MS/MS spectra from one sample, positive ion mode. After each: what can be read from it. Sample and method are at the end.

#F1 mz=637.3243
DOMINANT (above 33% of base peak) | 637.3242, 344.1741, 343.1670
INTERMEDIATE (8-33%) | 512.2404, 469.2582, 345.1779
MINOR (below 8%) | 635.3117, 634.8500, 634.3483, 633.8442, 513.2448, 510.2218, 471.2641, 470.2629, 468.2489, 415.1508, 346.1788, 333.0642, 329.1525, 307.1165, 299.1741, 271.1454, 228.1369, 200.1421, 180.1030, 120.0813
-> Not annotated. RT 230 s.

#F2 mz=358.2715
DOMINANT (above 33% of base peak) | 199.1821 [C11H23N2O+], 126.0912 [C7H12NO+], 86.0972 [C5H12N+]
INTERMEDIATE (8-33%) | 245.1839, 245.0713, 216.1257 [C10H18NO4+], 212.1302 [C11H18NO3+], 202.1077 [C9H16NO4+], 83.0858 [C6H11+]
MINOR (below 8%) | 324.2166, 263.0819, 227.1785, 213.1358, 200.1854, 197.1025, 196.0971 [C10H14NO3+], 194.1194 [C11H16NO2+], 180.1044, 163.0763 [C10H11O2+], 145.0494 [C6H9O4+], 143.0952, 136.0751, 133.0648 [C9H9O+], 128.1083 [C7H14NO+], 120.0807 [C8H10N+], 105.0343 [C7H5O+], 99.0420, 84.0825 [C5H10N+]
-> C18H36N3O4+; most likely C18H35N3O4 as [M+H]+. No structure assigned. Confidence 0.91. RT 209 s.

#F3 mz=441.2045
DOMINANT (above 33% of base peak) | 177.0557 [C10H9O3+]
INTERMEDIATE (8-33%) | 265.1563 [C14H21N2O3+], 178.0596, 145.0291 [C9H5O2+]
MINOR (below 8%) | 439.2728, 439.2263, 438.2788, 378.1915, 289.1566, 277.0952, 266.1592, 259.0887, 248.1293 [C14H18NO3+], 233.0811, 180.1028, 155.1081, 149.0616 [C9H9O2+], 146.0327, 117.0335 [C8H5O+]
-> Tentative: Diferuloyl putrescine (C24H28N2O6, [M+H]+), COc1cc(C=CC(=O)NCCCCNC(=O)C=Cc2ccc(O)c(OC)c2)ccc1O, or a close isomer. Class: Benzenoids > Phenols. RT 240 s.

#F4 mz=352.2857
DOMINANT (above 33% of base peak) | 352.2855 [C21H38NO3+ (precursor)], 266.2128 [C16H28NO2+ (loss of C5H10O)]
INTERMEDIATE (8-33%) | 333.2068, 267.2160, 166.1608 [C11H20N+]
MINOR (below 8%) | 350.1943, 334.2065, 333.1120, 258.0649, 256.0490, 252.2308, 243.0875, 240.1986 [C14H26NO2+], 238.0381, 236.0384, 209.1273, 196.0985, 182.1159, 180.1022 [C10H14NO2+], 175.0780, 150.0926, 147.0718, 137.0624, 126.0931, 107.0858, 105.0721, 95.0839, 83.0860 [C6H11+]
-> Composition C21H38NO3+; not identified further. Confidence 0.91. RT 260 s.

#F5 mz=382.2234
DOMINANT (above 33% of base peak) | 152.0714 [C8H10NO2+]
INTERMEDIATE (8-33%) | 380.2495, 180.1041 [C10H14NO2+], 153.0758, 135.0445 [C8H7O2+], 121.0872 [C5H13O3+], 120.0804 [C8H10N+], 107.0506 [C7H7O+]
MINOR (below 8%) | 380.2115, 380.1816, 364.2076, 362.1608, 346.2037 [C20H28NO4+ (loss of 2 H2O)], 277.0938, 251.0819, 218.1005, 149.1315, 147.0470, 137.0623, 136.0767 [C8H10NO+], 135.1169 [C10H15+], 134.0623, 107.0861 [C8H11+], 93.0715 [C7H9+], 89.0606 [C4H9O2+], 86.0977 [C5H12N+], 84.0808 [C5H10N+], 81.0717
-> C20H32NO6+; most likely C20H31NO6 as [M+H]+. No structure assigned. Confidence 0.99. RT 214 s.
Candidates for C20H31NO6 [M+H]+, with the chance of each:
O=C(O)CCCCCCCCCCC(=O)NCC(O)c1ccc(O)c(O)c1 (in silico) 0.20
not listed 0.80

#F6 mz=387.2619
DOMINANT (above 33% of base peak) | 387.2621 [C18H35N4O5+ (precursor)], 270.1831 [C13H24N3O3+], 224.1774 [C12H22N3O+], 211.1458 [C11H19N2O2+], 86.0970 [C5H12N+]
INTERMEDIATE (8-33%) | 370.2357 [C18H32N3O5+ (loss of NH3)], 324.2299 [C17H30N3O3+ (loss of CH5NO2)], 271.1862, 256.1674 [C12H22N3O3+], 242.1871 [C12H24N3O2+], 231.1716 [C11H23N2O3+], 228.1725 [C11H22N3O2+], 118.0868 [C5H12NO2+]
MINOR (below 8%) | 371.2386, 285.0655, 261.1376, 257.1524 [C12H21N2O4+], 225.1758, 217.1004, 215.0242, 210.1619 [C11H20N3O+], 197.0139, 168.1394 [C10H18NO+], 168.1136 [C8H14N3O+], 156.1150, 132.1022 [C6H14NO2+], 116.0713 [C5H10NO2+], 72.0814 [C4H10N+]
-> C18H35N4O5+; most likely C18H34N4O5 as [M+H]+. No structure assigned. Class: Carboxylic acids and derivatives. Confidence 0.95. RT 222 s.

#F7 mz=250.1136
DOMINANT (above 33% of base peak) | 182.0503 [C6H8N5S+ (loss of C5H8)], 134.0473 [C5H4N5+]
INTERMEDIATE (8-33%) | 165.0249 [C6H5N4S+ (loss of C5H11N)]
MINOR (below 8%) | 250.1148 [C11H16N5S+ (precursor)], 243.0574, 240.0556, 229.0614, 225.0435, 207.0359, 205.0759, 197.0126, 194.0496 [C7H8N5S+ (loss of C4H8)], 184.0490, 183.0515, 167.0280, 152.0558, 140.0294, 135.0519, 131.0854, 109.0490, 107.0861, 107.0530, 105.0718
-> C11H16N5S+; most likely C11H15N5S as [M+H]+. No structure assigned. Class: Imidazopyrimidines. Confidence 0.98. RT 266 s.
Candidates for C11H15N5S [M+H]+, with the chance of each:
N-(3-methylbut-2-enyl)-2-methylsulfanyl-7H-purin-6-amine, CSc1nc(NCC=C(C)C)c2[nH]cnc2n1 0.34
not listed 0.66

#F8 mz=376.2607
DOMINANT (above 33% of base peak) | 234.1501 [C14H20NO2+]
INTERMEDIATE (8-33%) | 359.2363 [C21H31N2O3+ (loss of NH3)], 235.1534, 180.1028 [C10H14NO2+], 174.1282 [C12H16N+], 168.1034 [C9H14NO2+], 166.0869 [C9H12NO2+], 149.0609 [C9H9O2+], 137.0613 [C8H9O2+]
MINOR (below 8%) | 376.2597 [C21H34N3O3+ (precursor)], 360.2180, 303.1614, 299.2129, 293.1879 [C16H25N2O3+ (loss of C5H9N)], 251.1788, 236.0362, 233.1673, 231.0945, 216.1376, 189.0921, 175.1281, 162.1301, 159.1162, 148.1146, 126.0928 [C7H12NO+], 120.0807, 107.0861, 105.0346
-> C21H34N3O3+; most likely C21H33N3O3 as [M+H]+. No structure assigned. Confidence 0.77. RT 225 s.

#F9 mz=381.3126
DOMINANT (above 33% of base peak) | 363.3019 [C22H39N2O2+ (loss of H2O)], 346.2756 [C22H36NO2+ (loss of H2O + NH3)], 328.2647 [C22H34NO+ (loss of 2 H2O + NH3)], 257.1919, 229.1968
INTERMEDIATE (8-33%) | 381.3132 [C22H41N2O3+ (precursor)], 364.3007, 347.2770, 345.2911 [C22H37N2O+ (loss of 2 H2O)], 292.2290 [C18H30NO2+ (loss of C4H11NO)], 247.2084 [C17H27O+], 187.1131 [C13H15O+], 178.1234 [C11H16NO+], 173.0980 [C12H13O+], 161.0973 [C11H13O+], 147.0805 [C10H11O+], 145.1020 [C11H13+], 145.0656 [C10H9O+], 131.0863 [C10H11+], 117.0711 [C9H9+], 115.0880 [C5H11N2O+], 109.1012 [C8H13+], 107.0487 [C7H7O+], 98.0606 [C5H8NO+], 95.0861 [C7H11+], 93.0719, 81.0704 [C6H9+], 72.0812 [C4H10N+]
-> Ion formula probably C22H41N2O3+. Confidence 0.69. RT 264 s.

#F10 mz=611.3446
DOMINANT (above 33% of base peak) | 593.3348 [C33H45N4O6+ (loss of H2O)], 469.2544, 468.2510 [C26H34N3O5+]
INTERMEDIATE (8-33%) | 611.3446 [C33H47N4O7+ (precursor)], 594.3383, 344.1747, 343.1668 [C19H23N2O4+], 301.1563 [C17H21N2O3+]
MINOR (below 8%) | 595.3403, 487.2644, 486.2612 [C26H36N3O6+], 470.2572, 467.2431, 466.2365, 450.2418, 361.1776, 345.1777, 331.1656, 330.1548, 329.1513 [C18H21N2O4+], 302.1600, 289.1558, 194.0823, 180.1029 [C10H14NO2+], 168.1035, 126.0919
-> C33H47N4O7+; most likely C33H46N4O7 as [M+H]+. No structure assigned. Class: Tetrapyrroles and derivatives. Confidence 0.99. RT 237 s.
Candidates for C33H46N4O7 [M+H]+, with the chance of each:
CCC1C(C=C2NC(Cc3[nH]c(CC4NC(=O)C(C(C)O)=C4C)c(C)c3CCC(=O)O)=C(CCC(=O)O)C2C)NC(=O)C1C 0.06
CC=C1C(O)NC(Cc2[nH]c(C=c3[nH]c(=C(O)C4NC(=O)C(C)C4CC)c(C)c3CCC(=O)O)c(CCC(=O)O)c2C)C1C 0.06
not listed 0.88

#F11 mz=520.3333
DOMINANT (above 33% of base peak) | 133.0865 [C6H13O3+], 89.0602 [C4H9O2+]
INTERMEDIATE (8-33%) | 503.3069 [C22H47O12+ (loss of NH3)], 177.1131 [C8H17O4+]
MINOR (below 8%) | 504.3106, 459.2800, 337.1029, 309.1912, 282.0693, 279.1346, 265.1651, 221.1382 [C10H21O5+], 215.1370, 206.1186, 201.1275, 200.1403, 178.1152, 175.0969 [C8H15O4+], 143.1180, 136.0756, 134.0897, 131.0699, 129.1028, 120.0801, 110.0712, 90.0631, 87.0443 [C4H7O2+], 86.0971
-> Composition C22H50NO12+; not identified further. Class: Organooxygen compounds. Confidence 1.00. RT 192 s.

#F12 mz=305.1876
DOMINANT (above 33% of base peak) | 180.1031 [C10H14NO2+]
INTERMEDIATE (8-33%) | 245.1666 [C15H21N2O+ (loss of C2H4O2)], 181.1066, 166.0874 [C9H12NO2+], 162.0929 [C10H12NO+], 138.0921 [C8H12NO+], 124.0764 [C7H10NO+], 121.0885, 120.0819 [C8H10N+], 108.0815 [C7H10N+], 95.0865 [C7H11+]
MINOR (below 8%) | 305.1868 [C17H25N2O3+ (precursor)], 287.1763, 246.1706, 231.1249, 217.1723, 215.0253, 203.1205, 197.0149, 168.1021, 167.0942, 150.0931, 139.0950, 134.0980, 125.0790, 122.0957, 110.0971, 93.0704
-> Composition C17H25N2O3+; not identified further. Confidence 0.98. RT 220 s.

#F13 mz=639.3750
DOMINANT (above 33% of base peak) | 593.3343 [C33H45N4O6+ (loss of C2H6O)], 469.2532, 468.2503 [C26H34N3O5+]
INTERMEDIATE (8-33%) | 594.3375, 344.1749, 343.1660 [C19H23N2O4+], 303.1733 [C17H23N2O3+], 301.1568 [C17H21N2O3+], 180.1035 [C10H14NO2+]
MINOR (below 8%) | 637.3982, 637.3176, 595.3411, 518.2517, 514.2963, 512.1241, 500.2399 [C26H34N3O7+], 482.2314, 470.2533, 467.2408, 433.2004, 365.1660, 347.1618, 345.1763, 330.1510, 329.1501 [C18H21N2O4+], 302.1593, 289.1552, 126.0925
-> C35H51N4O7+; most likely C35H50N4O7 as [M+H]+. No structure assigned. Class: Tetrapyrroles and derivatives. Confidence 0.92. RT 257 s.

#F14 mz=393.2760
DOMINANT (above 33% of base peak) | 391.2115, 375.2661 [C22H35N2O3+ (loss of H2O)], 358.2406 [C22H32NO3+ (loss of H2O + NH3)], 357.2542 [C22H33N2O2+ (loss of 2 H2O)], 328.2293 [C21H30NO2+ (loss of CH7NO2)], 271.1723, 253.1592, 243.1751 [C17H23O+], 225.1630, 215.1070 [C14H15O2+], 203.1091 [C13H15O2+], 201.0918 [C13H13O2+], 187.1116 [C13H15O+], 175.0772 [C11H11O2+], 173.0968 [C12H13O+], 151.0771 [C9H11O2+], 147.0815 [C10H11O+], 121.1021 [C9H13+], 109.1012 [C8H13+]
INTERMEDIATE (8-33%) | 272.1301, 183.1188 [C14H15+], 169.1021 [C13H13+], 161.0983, 159.0807 [C11H11O+], 107.0861 [C8H11+], 95.0851 [C7H11+], 93.0696 [C7H9+], 70.0658 [C4H8N+]
-> Formula only (level 4): C22H36N2O4, [M+H]+. RT 267 s.

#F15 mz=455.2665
DOMINANT (above 33% of base peak) | 330.1829 [C18H24N3O3+]
INTERMEDIATE (8-33%) | 455.2674 [C25H35N4O4+ (precursor)], 414.3011, 331.1855, 288.1714 [C16H22N3O2+], 271.1461 [C16H19N2O2+]
MINOR (below 8%) | 385.0495, 332.1889, 312.1733, 303.1703, 289.1740, 272.1480, 270.1615, 229.0495, 225.0459, 214.1343, 207.0338, 185.1658, 181.1067, 180.1032 [C10H14NO2+], 179.0844, 178.0871, 165.1037 [C9H13N2O+], 163.0874, 151.0878, 135.0922, 126.0914, 86.0967
-> Composition C25H35N4O4+; not identified further. Confidence 0.91. RT 233 s.

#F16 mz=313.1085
DOMINANT (above 33% of base peak) | 295.0984 [C18H15O4+ (loss of H2O)], 267.1024 [C17H15O3+ (loss of CH2O2)], 249.0923 [C17H13O2+ (loss of CH2O2 + H2O)], 225.0916 [C15H13O2+ (loss of C3H4O3)], 149.0605 [C9H9O2+]
INTERMEDIATE (8-33%) | 277.0862 [C18H13O3+ (loss of 2 H2O)], 271.0983 [C16H15O4+ (loss of C2H2O)], 268.1074, 253.0871 [C16H13O3+ (loss of C2H4O2)], 239.1069 [C16H15O2+ (loss of C2H2O3)], 221.0977 [C16H13O+ (loss of C2H4O4)], 210.0688 [C14H10O2+•], 207.0814 [C15H11O+], 173.0596 [C11H9O2+], 126.0912, 107.0490 [C7H7O+], 105.0341 [C7H5O+]
MINOR (below 8%) | 311.1840, 296.0984, 250.0967, 226.0948, 213.1411, 211.0754 [C14H11O2+], 197.0966 [C14H13O+], 183.0811 [C13H11O+], 179.0866 [C14H11+], 145.0642, 83.0875
-> C18H17O5+; most likely C18H16O5 as [M+H]+. No structure assigned. Confidence 0.95. RT 219 s.

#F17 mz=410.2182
DOMINANT (above 33% of base peak) | 364.2137 [C20H30NO5+ (loss of CH2O2)], 347.1881 [C20H27O5+ (loss of CH5NO2)], 346.2015 [C20H28NO4+ (loss of CH2O2 + H2O)], 329.1764 [C20H25O4+ (loss of CH7NO3)], 195.1393 [C12H19O2+], 152.0712 [C8H10NO2+]
INTERMEDIATE (8-33%) | 410.2187 [C21H32NO7+ (precursor)], 365.2163, 348.1881, 328.1923 [C20H26NO3+ (loss of CH6O4)], 315.1721, 213.1502 [C12H21O3+], 181.0515 [C9H9O4+], 180.1017 [C10H14NO2+], 177.1315, 163.0396 [C9H7O3+], 149.1323 [C11H17+], 139.0394 [C7H7O3+], 137.0612 [C8H9O2+], 135.1192, 135.0453 [C8H7O2+], 133.1022 [C10H13+], 121.1023 [C9H13+], 120.0820 [C8H10N+], 107.0855 [C8H11+], 95.0847, 93.0705 [C7H9+], 81.0710 [C6H9+]
-> C21H32NO7+; most likely C21H31NO7 as [M+H]+. No structure assigned. Confidence 0.93. RT 225 s.
Candidates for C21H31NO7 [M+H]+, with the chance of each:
O=C(O)CCCCCCCCCCC(=O)NC(Cc1ccc(O)c(O)c1)C(=O)O (in silico) 0.20
not listed 0.80

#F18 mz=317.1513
DOMINANT (above 33% of base peak) | 257.1295 [C15H17N2O2+ (loss of C2H4O2)], 229.1350 [C14H17N2O+ (loss of C3H4O3)], 149.0609 [C9H9O2+], 105.0343 [C7H5O+]
INTERMEDIATE (8-33%) | 289.1550 [C16H21N2O3+ (loss of CO)], 271.1458 [C16H19N2O2+ (loss of CH2O2)], 230.1393, 212.2025, 150.0641
MINOR (below 8%) | 258.1320, 255.1511 [C16H19N2O+ (loss of CH2O3)], 243.1516 [C15H19N2O+ (loss of C2H2O3)], 228.1268, 214.1120, 213.2037, 201.1409 [C13H17N2+], 201.1025, 200.0955, 197.0152, 155.1445, 155.0853, 152.0729, 150.1281, 145.1026, 138.0904, 134.0602, 133.0654, 106.0370
-> Level 4: C17H20N2O4 | [M+H]+. RT 271 s.

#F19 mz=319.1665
DOMINANT (above 33% of base peak) | 194.0824 [C10H12NO3+], 166.0878 [C9H12NO2+], 148.0769 [C9H10NO+]
INTERMEDIATE (8-33%) | 258.1125 [C15H16NO3+ (loss of C2H7NO)], 247.0854 [C13H13NO4+•], 237.1047 [C15H13N2O+ (loss of C2H10O3)], 230.1190 [C14H16NO2+ (loss of C3H7NO2)], 229.0802, 216.1027 [C13H14NO2+], 190.0864 [C11H12NO2+], 176.0718 [C10H10NO2+], 149.0802, 135.0680 [C8H9NO+•], 134.0616 [C8H8NO+]
MINOR (below 8%) | 285.1599, 259.1479, 259.1215, 219.0934 [C15H11N2+], 209.0716, 195.0861, 177.0733, 164.0709 [C9H10NO2+], 133.0680, 126.0920 [C7H12NO+], 124.0750, 120.0820 [C8H10N+], 106.0656 [C7H8N+], 83.0864 [C6H11+]
-> C17H23N2O4+; most likely C17H22N2O4 as [M+H]+. No structure assigned. Confidence 0.83. RT 229 s.

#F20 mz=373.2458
DOMINANT (above 33% of base peak) | 215.1401 [C10H19N2O3+], 197.1303 [C10H17N2O2+], 196.1460 [C10H18N3O+], 86.0968 [C5H12N+], 84.0449 [C4H6NO+]
INTERMEDIATE (8-33%) | 355.2361 [C17H31N4O4+ (loss of H2O)], 315.1678 [C13H23N4O5+ (loss of C4H10)], 312.1623, 245.1889 [C12H25N2O3+], 242.1509 [C11H20N3O3+], 224.1422, 214.1573, 198.1315, 188.0720 [C11H10NO2+], 169.1359, 159.0927 [C10H11N2+], 156.0825 [C11H10N+], 152.1081 [C9H14NO+], 149.0603 [C9H9O2+], 141.0676 [C6H9N2O2+], 132.1025 [C6H14NO2+], 129.1023 [C6H13N2O+], 129.0665 [C5H9N2O2+], 120.0816 [C8H10N+], 102.0559 [C4H8NO2+], 101.0709 [C4H9N2O+], 84.0825, 83.0614 [C4H7N2+]
-> C17H33N4O5+; most likely C17H32N4O5 as [M+H]+. No structure assigned. Confidence 0.96. RT 181 s.

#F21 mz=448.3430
DOMINANT (above 33% of base peak) | 430.3332 [C27H44NO3+ (loss of H2O)]
INTERMEDIATE (8-33%) | 431.3363, 428.3185, 128.0715 [C6H10NO2+]
MINOR (below 8%) | 432.3398, 429.3199, 412.3253, 273.2211, 255.2113, 202.0852, 180.1039, 161.1334, 156.1035, 140.1076, 100.0760
-> Composition C27H46NO4+; not identified further. Class: Steroids and steroid derivatives. Confidence 1.00. RT 241 s.

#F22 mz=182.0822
DOMINANT (above 33% of base peak) | 136.0769 [C8H10NO+ (loss of CH2O2)]
INTERMEDIATE (8-33%) | 174.9856, 105.0458, 93.0684, 91.0543 [C7H7+ (loss of C2H5NO3)]
MINOR (below 8%) | 176.9805, 164.0693, 158.9698, 156.9755, 151.0704, 141.0223, 140.0718 [C7H10NO2+ (loss of C2H2O)], 138.9660, 137.0812, 130.0677, 123.0817, 121.0905, 98.9756, 97.9677, 94.0663, 83.0498, 81.0687
-> C9H12NO3+; most likely C9H11NO3 as [M+H]+. No structure assigned. Confidence 0.93. RT 205 s.
Candidates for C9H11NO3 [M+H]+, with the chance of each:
3-Hydroxyphenylalanine, NC(Cc1cccc(O)c1)C(=O)O 0.13
not listed 0.87

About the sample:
Organism or sample type: Homo sapiens
Mass spectrometer: impact
Method: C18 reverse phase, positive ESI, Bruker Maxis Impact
Extract: methanol-water (1:1)
Material: feces
Clinical group: healthy
Project: SEED Grants - - Fecal
